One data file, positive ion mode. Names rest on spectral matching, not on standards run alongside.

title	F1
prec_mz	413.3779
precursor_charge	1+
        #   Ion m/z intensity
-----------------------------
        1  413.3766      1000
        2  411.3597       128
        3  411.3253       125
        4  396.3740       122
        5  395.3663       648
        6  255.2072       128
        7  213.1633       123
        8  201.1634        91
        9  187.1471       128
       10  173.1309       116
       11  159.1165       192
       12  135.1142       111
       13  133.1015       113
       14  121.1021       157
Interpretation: Composition C29H49O+; not identified further. Class: Steroids and steroid derivatives. (p = 1.00). Observed at 461 s.
Candidates, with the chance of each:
  13% Ikshusterol, CCC(CCC(C)C1CCC2C3C(O)C=C4CC(O)CCC4(C)C3CCC12C)C(C)C as [M+H-H2O]+
  4% CC(C)CCCC(C)C1CCC2C3=CC=C4CCC(O)CCC4(C)C(CCC21C)C3 as [M+H]+
  83% not listed

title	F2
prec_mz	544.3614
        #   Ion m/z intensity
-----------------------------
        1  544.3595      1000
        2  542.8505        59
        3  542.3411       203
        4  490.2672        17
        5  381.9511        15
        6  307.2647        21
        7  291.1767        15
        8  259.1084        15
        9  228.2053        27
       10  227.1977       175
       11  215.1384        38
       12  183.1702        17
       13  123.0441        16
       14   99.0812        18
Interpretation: Not annotated. Observed at 507 s.

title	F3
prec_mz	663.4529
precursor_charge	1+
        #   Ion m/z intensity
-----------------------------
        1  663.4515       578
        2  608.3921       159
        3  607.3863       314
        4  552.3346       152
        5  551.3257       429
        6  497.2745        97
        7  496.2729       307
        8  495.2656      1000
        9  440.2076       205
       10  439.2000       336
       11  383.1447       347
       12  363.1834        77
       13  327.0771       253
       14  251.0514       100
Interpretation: Level 2: Tris(2,4-di-tert-butylphenyl)phosphate | C42H63O4P | [M+H]+ | CC(C)(C)c1ccc(OP(=O)(Oc2ccc(C(C)(C)C)cc2C(C)(C)C)Oc2ccc(C(C)(C)C)cc2C(C)(C)C)c(C(C)(C)C)c1. Observed at 601 s.

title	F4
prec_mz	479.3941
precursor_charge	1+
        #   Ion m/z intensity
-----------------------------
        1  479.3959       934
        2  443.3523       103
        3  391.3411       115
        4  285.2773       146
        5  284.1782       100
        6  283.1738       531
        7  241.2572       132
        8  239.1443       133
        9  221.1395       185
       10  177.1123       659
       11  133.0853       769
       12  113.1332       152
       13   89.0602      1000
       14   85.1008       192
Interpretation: C26H55O7+; most likely C26H54O7 as [M+H]+. No structure assigned. Class: Organooxygen compounds. (p = 0.97). Observed at 427 s.
Candidates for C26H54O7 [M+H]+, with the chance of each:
  47% 3,6,9,12,15,18-Hexaoxadotriacontan-1-ol, CCCCCCCCCCCCCCOCCOCCOCCOCCOCCOCCO
  53% not listed

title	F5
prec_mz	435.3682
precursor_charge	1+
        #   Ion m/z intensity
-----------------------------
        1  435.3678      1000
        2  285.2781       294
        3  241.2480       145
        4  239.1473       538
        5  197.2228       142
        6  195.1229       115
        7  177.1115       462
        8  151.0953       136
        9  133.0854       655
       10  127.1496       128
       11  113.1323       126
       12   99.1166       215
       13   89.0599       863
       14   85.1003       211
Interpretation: C24H51O6+; most likely C24H50O6 as [M+H]+. No structure assigned. (p = 0.97). Observed at 427 s.
Candidates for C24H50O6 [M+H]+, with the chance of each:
  47% CCCCCCCCCCCCCCOCCOCCOCCOCCOCCO
  53% not listed

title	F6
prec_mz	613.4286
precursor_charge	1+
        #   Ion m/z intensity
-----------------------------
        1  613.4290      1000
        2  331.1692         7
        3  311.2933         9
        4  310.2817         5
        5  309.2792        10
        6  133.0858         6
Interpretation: C32H62NaO9+; most likely C32H62O9 as [M+Na]+. No structure assigned. Class: Fatty Acyls. (p = 0.96). Observed at 448 s.
Candidates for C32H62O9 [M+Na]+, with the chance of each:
  16% CCCCCCCCC=CCCCCCCCC(=O)OCCOCCOCCOCCOCCOCCOCCO (in silico)
  84% not listed
